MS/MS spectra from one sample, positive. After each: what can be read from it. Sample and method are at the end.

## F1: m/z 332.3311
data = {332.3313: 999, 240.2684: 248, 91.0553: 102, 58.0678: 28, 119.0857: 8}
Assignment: Benzyl-dimethyl-tetradecylammonium, CCCCCCCCCCCCCC[N+](C)(C)Cc1ccccc1 or a close isomer (C23H42N, [M]+). RT 70 s.
Possible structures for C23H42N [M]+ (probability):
Benzyl-dimethyl-tetradecylammonium, CCCCCCCCCCCCCC[N+](C)(C)Cc1ccccc1, p=0.97
other, p=0.03
Annotated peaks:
332.3313: precursor
240.2684: C16H34N+ loss of C7H8

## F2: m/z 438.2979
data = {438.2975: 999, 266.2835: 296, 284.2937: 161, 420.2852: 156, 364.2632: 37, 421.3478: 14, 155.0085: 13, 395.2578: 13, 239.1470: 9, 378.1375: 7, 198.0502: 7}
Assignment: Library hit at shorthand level: LPE O-16:1 | C21H44NO6P | [M+H]+. (ether lysophosphatidylethanolamine). RT 123 s.
Annotated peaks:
438.2975: precursor
420.2852: C21H43NO5P+ loss of H2O
284.2937: C18H38NO+
266.2835: C18H36N+

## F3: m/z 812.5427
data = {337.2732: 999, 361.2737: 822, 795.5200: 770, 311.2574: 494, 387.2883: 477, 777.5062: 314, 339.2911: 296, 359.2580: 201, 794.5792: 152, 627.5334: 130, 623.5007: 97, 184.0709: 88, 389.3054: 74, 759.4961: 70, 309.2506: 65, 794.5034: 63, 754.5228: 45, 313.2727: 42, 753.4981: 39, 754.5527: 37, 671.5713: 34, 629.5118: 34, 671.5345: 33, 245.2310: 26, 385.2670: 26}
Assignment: Composition C44H79NO10P+; not identified further. Class: Glycerophospholipids. RT 294 s.
Annotated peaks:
777.5062: C44H74O9P+ loss of H2O + NH3
759.4961: C44H72O8P+ loss of 2 H2O + NH3
627.5334: C41H71O4+
389.3054: C25H41O3+
387.2883: C25H39O3+
361.2737: C23H37O3+
359.2580: C23H35O3+
339.2911: C24H37N+•
337.2732: C21H37O3+
313.2727: C19H37O3+
311.2574: C19H35O3+

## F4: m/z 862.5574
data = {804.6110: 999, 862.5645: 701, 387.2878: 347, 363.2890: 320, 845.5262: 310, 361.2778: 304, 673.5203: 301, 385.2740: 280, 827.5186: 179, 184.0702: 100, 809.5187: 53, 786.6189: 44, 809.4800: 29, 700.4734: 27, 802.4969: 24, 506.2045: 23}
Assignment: PG 42:9, C48H77O10P, [M+NH4]+; phosphatidylglycerol (or its isomer BMP) by its class-specific fragments. RT 310 s.
Annotated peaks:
862.5645: precursor
845.5262: C48H78O10P+ loss of NH3
827.5186: C48H76O9P+ loss of H2O + NH3
387.2878: C25H39O3+
385.2740: C25H37O3+
363.2890: C23H39O3+

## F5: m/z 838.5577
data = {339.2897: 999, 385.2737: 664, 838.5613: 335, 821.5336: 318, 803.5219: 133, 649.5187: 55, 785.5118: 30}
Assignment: Ion formula probably C46H81NO10P+. RT 311 s.
Annotated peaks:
838.5613: precursor
821.5336: C46H78O10P+ loss of NH3
803.5219: C46H76O9P+ loss of H2O + NH3
385.2737: C25H37O3+
339.2897: C21H39O3+

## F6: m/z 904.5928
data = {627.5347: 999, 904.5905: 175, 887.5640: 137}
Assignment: Likely formula C47H83O13P ([M+NH4]+, ion C47H87NO13P+). Class: Glycerophospholipids. RT 342 s.
Annotated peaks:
904.5905: precursor
887.5640: C47H84O13P+ loss of NH3
627.5347: C41H71O4+

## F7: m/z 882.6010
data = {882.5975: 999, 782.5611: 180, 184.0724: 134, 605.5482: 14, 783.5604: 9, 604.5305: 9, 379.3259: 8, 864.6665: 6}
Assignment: [M+H]+ of PC 44:10, C52H84NO8P (rule-based lipid annotation). RT 368 s.
Annotated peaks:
882.5975: precursor
782.5611: C51H77NO3P+
605.5482: C39H73O4+
604.5305: C38H70NO4+
184.0724: C5H15NO4P+

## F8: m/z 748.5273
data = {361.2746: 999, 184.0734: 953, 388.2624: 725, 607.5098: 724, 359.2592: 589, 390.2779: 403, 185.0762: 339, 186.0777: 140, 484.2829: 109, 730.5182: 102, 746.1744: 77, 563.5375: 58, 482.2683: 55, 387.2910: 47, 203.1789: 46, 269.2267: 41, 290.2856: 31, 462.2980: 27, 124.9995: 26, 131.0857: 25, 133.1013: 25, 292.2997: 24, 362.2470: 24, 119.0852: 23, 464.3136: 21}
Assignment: Composition C43H75NO7P+; not identified further. Class: Glycerophospholipids. RT 379 s.
Annotated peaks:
730.5182: C43H73NO6P+ loss of H2O
607.5098: C41H67O3+
563.5375: C37H71O3+
484.2829: C25H43NO6P+
390.2779: C27H36NO+
388.2624: C27H34NO+
269.2267: C20H29+
203.1789: C15H23+
184.0734: C5H15NO4P+

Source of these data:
Organism: Mus musculus
Sample: genotype: RAGE knockout; material: macrophages; treatment: BSA (control); method: QTOF positive mode
Title: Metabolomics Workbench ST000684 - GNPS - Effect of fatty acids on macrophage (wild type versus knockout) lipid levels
